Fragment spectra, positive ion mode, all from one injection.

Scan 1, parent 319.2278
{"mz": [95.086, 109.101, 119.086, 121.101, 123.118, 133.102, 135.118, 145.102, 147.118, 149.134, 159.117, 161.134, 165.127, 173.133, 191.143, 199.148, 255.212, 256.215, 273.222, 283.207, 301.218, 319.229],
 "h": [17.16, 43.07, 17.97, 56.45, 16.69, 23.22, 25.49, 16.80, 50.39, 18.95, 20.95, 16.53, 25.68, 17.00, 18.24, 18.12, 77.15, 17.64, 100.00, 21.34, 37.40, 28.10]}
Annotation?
Ion formula C20H31O3+; adduct and structure open. Class: Prenol lipids. It comes off at 5.0 min.
Fragment ions: 319.229 = C20H31O3+ (precursor); 301.218 = C20H29O2+; 283.207 = C20H27O+; 273.222 = C19H29O+; 255.212 = C19H27+; 199.148 = C15H19+; 191.143 = C13H19O+; 173.133 = C13H17+; 165.127 = C11H17O+; 159.117 = C12H15+; 147.118 = C11H15+; 145.102 = C11H13+; 135.118 = C10H15+; 133.102 = C10H13+; 123.118 = C9H15+; 121.101 = C9H13+; 119.086 = C9H11+; 109.101 = C8H13+; 95.086 = C7H11+

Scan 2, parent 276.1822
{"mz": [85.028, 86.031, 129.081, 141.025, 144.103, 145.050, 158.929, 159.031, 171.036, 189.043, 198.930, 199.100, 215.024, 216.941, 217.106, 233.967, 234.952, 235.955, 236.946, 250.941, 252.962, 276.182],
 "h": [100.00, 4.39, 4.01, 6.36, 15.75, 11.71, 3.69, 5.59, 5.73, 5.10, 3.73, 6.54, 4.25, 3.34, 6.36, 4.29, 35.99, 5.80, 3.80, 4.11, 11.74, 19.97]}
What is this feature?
acylcarnitine; CAR 6:0;O; C13H25NO5; [M+H]+. It comes off at 1.0 min.
Fragment ions: 276.182 = C13H26NO5+ (precursor); 145.050 = C6H9O4+; 144.103 = C7H14NO2+; 85.028 = C4H5O2+

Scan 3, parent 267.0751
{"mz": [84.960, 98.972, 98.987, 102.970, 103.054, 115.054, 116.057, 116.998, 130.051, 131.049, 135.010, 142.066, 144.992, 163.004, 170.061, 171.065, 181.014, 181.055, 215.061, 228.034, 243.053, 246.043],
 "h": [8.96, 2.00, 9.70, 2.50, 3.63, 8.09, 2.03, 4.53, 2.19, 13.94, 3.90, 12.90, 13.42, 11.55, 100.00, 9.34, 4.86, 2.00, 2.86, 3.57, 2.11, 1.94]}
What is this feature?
Likely formula C13H12N2O3 ([M+Na]+, ion C13H12N2NaO3+). Class: Carboxylic acids and derivatives. It comes off at 3.4 min.
Candidates for C13H12N2O3 [M+Na]+, with the chance of each: Indolyl-3-acryloylglycine, O=C(O)CNC(=O)C=Cc1c[nH]c2ccccc12 0.49; 2-[3-(1H-indol-2-yl)prop-2-enoylamino]acetic acid, O=C(O)CNC(=O)C=Cc1cc2ccccc2[nH]1 0.18; other 0.33
Fragment ions: 170.061 = C11H8NO+; 142.066 = C10H8N+; 131.049 = C9H7O+; 115.054 = C9H7+

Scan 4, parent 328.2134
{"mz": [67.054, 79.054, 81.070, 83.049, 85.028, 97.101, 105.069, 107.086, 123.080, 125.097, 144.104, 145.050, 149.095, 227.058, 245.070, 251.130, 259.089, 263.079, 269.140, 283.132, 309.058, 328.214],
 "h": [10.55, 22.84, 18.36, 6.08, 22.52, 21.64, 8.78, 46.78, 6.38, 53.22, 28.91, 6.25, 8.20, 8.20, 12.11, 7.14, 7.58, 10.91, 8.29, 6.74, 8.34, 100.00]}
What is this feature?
Ion formula C17H30NO5+; adduct and structure open. It comes off at 3.5 min.
Fragment ions: 328.214 = C17H30NO5+ (precursor); 269.140 = C14H21O5+; 149.095 = C10H13O+; 145.050 = C6H9O4+; 125.097 = C8H13O+; 123.080 = C8H11O+; 107.086 = C8H11+; 97.101 = C7H13+; 85.028 = C4H5O2+; 83.049 = C5H7O+; 81.070 = C6H9+; 79.054 = C6H7+; 67.054 = C5H7+

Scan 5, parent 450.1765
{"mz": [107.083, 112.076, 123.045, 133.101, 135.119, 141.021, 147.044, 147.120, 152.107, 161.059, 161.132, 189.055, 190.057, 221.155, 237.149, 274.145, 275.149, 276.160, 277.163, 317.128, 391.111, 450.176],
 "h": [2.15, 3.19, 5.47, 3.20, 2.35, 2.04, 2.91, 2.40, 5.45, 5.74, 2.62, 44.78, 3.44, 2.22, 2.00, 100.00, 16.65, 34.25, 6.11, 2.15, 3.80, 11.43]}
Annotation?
Likely formula C22H27NO9 ([M+H]+, ion C22H28NO9+). Class: Organooxygen compounds. It comes off at 3.8 min.
Candidates for C22H27NO9 [M+H]+, with the chance of each: O=C(O)C1OC(Oc2cc(C=CC=CC(=O)N3CCCCC3)ccc2O)C(O)C(O)C1O 0.17; O=C(O)C1OC(Oc2ccc(C=CC=CC(=O)N3CCCCC3)cc2O)C(O)C(O)C1O (in silico) 0.06; other 0.77
Fragment ions: 450.176 = C22H28NO9+ (precursor); 276.160 = C16H22NO3+; 274.145 = C16H20NO3+; 189.055 = C11H9O3+; 161.059 = C10H9O2+; 152.107 = C9H14NO+; 123.045 = C7H7O2+

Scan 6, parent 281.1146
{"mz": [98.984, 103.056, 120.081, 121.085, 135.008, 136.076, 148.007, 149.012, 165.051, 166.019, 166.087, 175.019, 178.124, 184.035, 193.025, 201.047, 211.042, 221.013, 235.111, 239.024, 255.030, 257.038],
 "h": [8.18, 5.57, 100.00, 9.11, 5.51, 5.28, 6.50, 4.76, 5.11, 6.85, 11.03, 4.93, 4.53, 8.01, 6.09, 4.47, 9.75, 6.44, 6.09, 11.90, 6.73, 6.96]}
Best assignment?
Likely formula C13H16N2O5 ([M+H]+, ion C13H17N2O5+). It comes off at 1.1 min.
Candidates for C13H16N2O5 [M+H]+, with the chance of each: H-phe-asp-oh, NC(Cc1ccccc1)C(=O)NC(CC(=O)O)C(=O)O 0.17; Asp-Phe, NC(CC(=O)O)C(=O)NC(Cc1ccccc1)C(=O)O 0.09; beta-aspartyl-phenylalanine, NC(CC(=O)NC(Cc1ccccc1)C(=O)O)C(=O)O 0.04; other 0.70
Fragment ions: 193.025 = C8H5N2O4+; 166.087 = C9H12NO2+; 165.051 = C4H9N2O5+; 136.076 = C8H10NO+; 120.081 = C8H10N+

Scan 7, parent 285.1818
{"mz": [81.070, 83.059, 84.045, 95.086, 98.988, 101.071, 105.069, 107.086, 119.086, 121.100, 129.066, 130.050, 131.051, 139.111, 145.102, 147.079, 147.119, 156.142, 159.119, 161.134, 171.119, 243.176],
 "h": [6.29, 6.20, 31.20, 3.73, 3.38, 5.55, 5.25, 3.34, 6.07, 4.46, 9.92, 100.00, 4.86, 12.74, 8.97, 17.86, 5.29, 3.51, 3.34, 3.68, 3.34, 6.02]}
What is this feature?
Ion formula C14H25N2O4+; adduct and structure open. It comes off at 4.1 min.
Fragment ions: 145.102 = C11H13+; 139.111 = C9H15O+; 130.050 = C5H8NO3+; 129.066 = C5H9N2O2+; 119.086 = C9H11+; 105.069 = C8H9+; 101.071 = C4H9N2O+; 84.045 = C4H6NO+; 81.070 = C6H9+

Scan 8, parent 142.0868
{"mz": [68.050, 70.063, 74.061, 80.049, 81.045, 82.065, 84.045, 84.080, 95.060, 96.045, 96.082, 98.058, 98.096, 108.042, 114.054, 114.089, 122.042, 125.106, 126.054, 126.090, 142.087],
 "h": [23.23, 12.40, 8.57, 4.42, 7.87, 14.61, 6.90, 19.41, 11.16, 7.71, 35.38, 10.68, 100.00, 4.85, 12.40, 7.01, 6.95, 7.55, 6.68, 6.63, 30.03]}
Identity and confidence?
Ion formula C7H12NO2+; adduct and structure open. Possibly formed in the source. It comes off at 0.4 min.
Fragment ions: 142.087 = C7H12NO2+ (precursor); 126.054 = C6H8NO2+; 114.054 = C5H8NO2+; 98.096 = C6H12N+; 96.082 = C6H10N+; 96.045 = C5H6NO+; 84.045 = C4H6NO+; 82.065 = C5H8N+; 80.049 = C5H6N+; 74.061 = C3H8NO+; 68.050 = C4H6N+

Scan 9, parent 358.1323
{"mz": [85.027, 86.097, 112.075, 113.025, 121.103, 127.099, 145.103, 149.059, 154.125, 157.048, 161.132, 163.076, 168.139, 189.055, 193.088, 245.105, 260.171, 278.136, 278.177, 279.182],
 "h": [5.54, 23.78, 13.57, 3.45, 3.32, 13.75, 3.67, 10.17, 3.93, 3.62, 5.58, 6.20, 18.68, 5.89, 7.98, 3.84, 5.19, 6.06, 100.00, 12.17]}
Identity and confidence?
Likely formula C16H23NO6S ([M+H]+, ion C16H24NO6S+). It comes off at 4.0 min.
Candidates for C16H23NO6S [M+H]+, with the chance of each: Desmethyltetrahydropiperine sulfate, O=C(CCCCc1ccc(O)c(OS(=O)(=O)O)c1)N1CCCCC1 0.42; O=C(CCCCc1ccc(OS(=O)(=O)O)c(O)c1)N1CCCCC1 (in silico) 0.07; other 0.51
Fragment ions: 278.177 = C16H24NO3+; 189.055 = C11H9O3+; 168.139 = C10H18NO+; 163.076 = C10H11O2+; 161.132 = C12H17+; 112.075 = C6H10NO+; 86.097 = C5H12N+

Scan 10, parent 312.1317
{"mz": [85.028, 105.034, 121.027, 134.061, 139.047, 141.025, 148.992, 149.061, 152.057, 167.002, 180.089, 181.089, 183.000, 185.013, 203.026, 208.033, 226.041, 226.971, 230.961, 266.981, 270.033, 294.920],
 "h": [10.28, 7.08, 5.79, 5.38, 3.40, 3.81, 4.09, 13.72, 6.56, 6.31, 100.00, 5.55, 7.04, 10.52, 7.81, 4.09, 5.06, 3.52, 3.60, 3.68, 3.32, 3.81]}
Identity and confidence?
Likely formula C12H17N5O5 ([M+H]+, ion C12H18N5O5+). It comes off at 0.8 min.
Candidates for C12H17N5O5 [M+H]+, with the chance of each: N2,N2-Dimethylguanosine, CN(C)c1nc2c(ncn2C2OC(CO)C(O)C2O)c(=O)[nH]1 0.36; CCn1c(N)c2ncn(C3OC(CO)C(O)C3O)c2nc1=O 0.04; other 0.60
Fragment ions: 180.089 = C7H10N5O+; 152.057 = C5H6N5O+; 134.061 = C8H8NO+; 105.034 = C7H5O+; 85.028 = C4H5O2+

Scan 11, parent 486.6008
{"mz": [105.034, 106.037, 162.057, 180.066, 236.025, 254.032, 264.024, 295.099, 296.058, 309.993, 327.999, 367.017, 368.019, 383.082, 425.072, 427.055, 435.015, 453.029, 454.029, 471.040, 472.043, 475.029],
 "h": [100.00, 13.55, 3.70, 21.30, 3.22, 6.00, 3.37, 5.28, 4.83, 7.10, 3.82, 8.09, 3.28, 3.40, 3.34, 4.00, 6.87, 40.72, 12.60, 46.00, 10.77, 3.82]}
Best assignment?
No annotation. It comes off at 1.4 min.

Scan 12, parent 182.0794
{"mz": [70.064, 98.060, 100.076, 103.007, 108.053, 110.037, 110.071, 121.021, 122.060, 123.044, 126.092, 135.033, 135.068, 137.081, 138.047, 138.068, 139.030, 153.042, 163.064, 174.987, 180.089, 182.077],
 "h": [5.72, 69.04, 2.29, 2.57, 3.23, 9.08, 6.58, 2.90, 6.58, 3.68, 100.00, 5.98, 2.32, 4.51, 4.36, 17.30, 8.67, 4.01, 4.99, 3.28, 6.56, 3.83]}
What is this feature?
Likely formula C7H13NO3 ([M+Na]+, ion C7H13NNaO3+). This ion alone may not settle the call. It comes off at 0.6 min.
Fragment ions: 182.077 = C7H13NNaO3+ (precursor); 122.060 = C7H8NO+; 98.060 = C5H8NO+; 70.064 = C4H8N+

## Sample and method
Species: Homo sapiens
Instrument: impact
Preparation in this study: C18 reversed-phase UHPLC on a Bruker Maxis Impact, positive polarity LC-MS/MS. Solvent blanks, standard mixes and swab blanks run alongside samples.
Run details: clinical group: type 1 diabetes; method: C18 RP-UHPLC, positive mode, Bruker Maxis Impact; material: Urine
Dataset: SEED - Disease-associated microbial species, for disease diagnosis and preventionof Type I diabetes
